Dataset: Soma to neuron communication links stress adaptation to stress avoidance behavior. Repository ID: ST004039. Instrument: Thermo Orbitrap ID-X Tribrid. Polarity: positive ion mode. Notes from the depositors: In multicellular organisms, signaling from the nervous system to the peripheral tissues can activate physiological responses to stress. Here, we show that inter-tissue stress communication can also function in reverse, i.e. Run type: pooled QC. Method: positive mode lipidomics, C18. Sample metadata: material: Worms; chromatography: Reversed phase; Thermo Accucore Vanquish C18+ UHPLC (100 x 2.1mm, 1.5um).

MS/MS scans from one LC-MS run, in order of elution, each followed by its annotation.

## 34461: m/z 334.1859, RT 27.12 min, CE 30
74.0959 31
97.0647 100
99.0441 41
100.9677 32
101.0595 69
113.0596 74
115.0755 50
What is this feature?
Composition C15H28NO7+; not identified further. Confidence 0.97.

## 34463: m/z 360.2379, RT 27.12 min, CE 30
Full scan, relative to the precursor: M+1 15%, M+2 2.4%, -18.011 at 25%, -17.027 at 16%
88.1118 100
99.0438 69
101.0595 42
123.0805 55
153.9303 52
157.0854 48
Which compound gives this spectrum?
Peaks explained: 123.0805 C8H11O+, 99.0438 C5H7O2+, 88.1118 C5H14N+. Tentative composition C18H34NO6+. Confidence 0.62.

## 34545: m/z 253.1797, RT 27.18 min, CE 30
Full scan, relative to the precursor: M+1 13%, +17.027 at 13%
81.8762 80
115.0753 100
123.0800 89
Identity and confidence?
Composition C15H25O3+; not identified further. Confidence 0.97.

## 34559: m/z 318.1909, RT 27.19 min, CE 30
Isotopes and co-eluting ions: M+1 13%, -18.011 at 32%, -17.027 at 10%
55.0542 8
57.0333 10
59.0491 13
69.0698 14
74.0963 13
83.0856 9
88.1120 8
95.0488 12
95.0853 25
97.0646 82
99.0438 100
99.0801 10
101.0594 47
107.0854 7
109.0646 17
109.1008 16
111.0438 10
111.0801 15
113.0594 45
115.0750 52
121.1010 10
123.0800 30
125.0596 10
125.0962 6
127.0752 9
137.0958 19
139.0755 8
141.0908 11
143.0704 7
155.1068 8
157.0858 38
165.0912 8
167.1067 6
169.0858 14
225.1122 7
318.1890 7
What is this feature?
Main product ions: 115.0750 C6H11O2+, 99.0438 C5H7O2+, 97.0646 C6H9O+. Composition C15H28NO6+; not identified further. Confidence 0.94.

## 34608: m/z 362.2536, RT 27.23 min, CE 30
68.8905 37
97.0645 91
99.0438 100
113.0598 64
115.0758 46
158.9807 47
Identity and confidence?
Peaks explained: 115.0758 C6H11O2+, 113.0598 C6H9O2+, 99.0438 C5H7O2+, 97.0645 C6H9O+. Composition C18H36NO6+; not identified further. Confidence 0.93.

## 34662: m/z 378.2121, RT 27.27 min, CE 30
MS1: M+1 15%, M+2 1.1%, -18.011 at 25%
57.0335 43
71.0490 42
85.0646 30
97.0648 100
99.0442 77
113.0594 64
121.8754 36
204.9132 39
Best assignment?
Fragments: 113.0594 C6H9O2+, 99.0442 C5H7O2+, 97.0648 C6H9O+, 85.0646 C5H9O+, 71.0490 C4H7O+, 57.0335 C3H5O+. C17H32NO8+; most likely C17H28O8 as [M+NH4]+. No structure assigned. Confidence 0.86.
Structure candidates for C17H28O8 [M+NH4]+, most likely first: C(OCC(COCC1CO1)(COCC1CO1)COCC1CO1)C1CO1 (19%); CCC(=O)OCC(COC(=O)CC)(COC(=O)CC)COC(=O)CC (5%); other (76%)

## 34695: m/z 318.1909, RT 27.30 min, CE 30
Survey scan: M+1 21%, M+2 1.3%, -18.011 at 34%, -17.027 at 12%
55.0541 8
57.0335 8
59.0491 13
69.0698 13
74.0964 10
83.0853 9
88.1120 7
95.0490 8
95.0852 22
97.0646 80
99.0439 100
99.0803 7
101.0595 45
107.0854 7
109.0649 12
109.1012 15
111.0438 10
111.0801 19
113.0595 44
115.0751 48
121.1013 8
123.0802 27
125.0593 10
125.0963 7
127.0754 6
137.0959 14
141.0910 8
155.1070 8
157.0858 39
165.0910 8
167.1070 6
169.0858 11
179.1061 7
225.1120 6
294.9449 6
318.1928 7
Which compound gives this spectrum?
Composition C15H28NO6+; not identified further. Confidence 0.94.

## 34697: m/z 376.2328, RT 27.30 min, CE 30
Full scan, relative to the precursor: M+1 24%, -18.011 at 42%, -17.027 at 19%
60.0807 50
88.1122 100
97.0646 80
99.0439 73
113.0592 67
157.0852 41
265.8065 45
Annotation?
Tentative composition C18H34NO7+. Confidence 0.67.
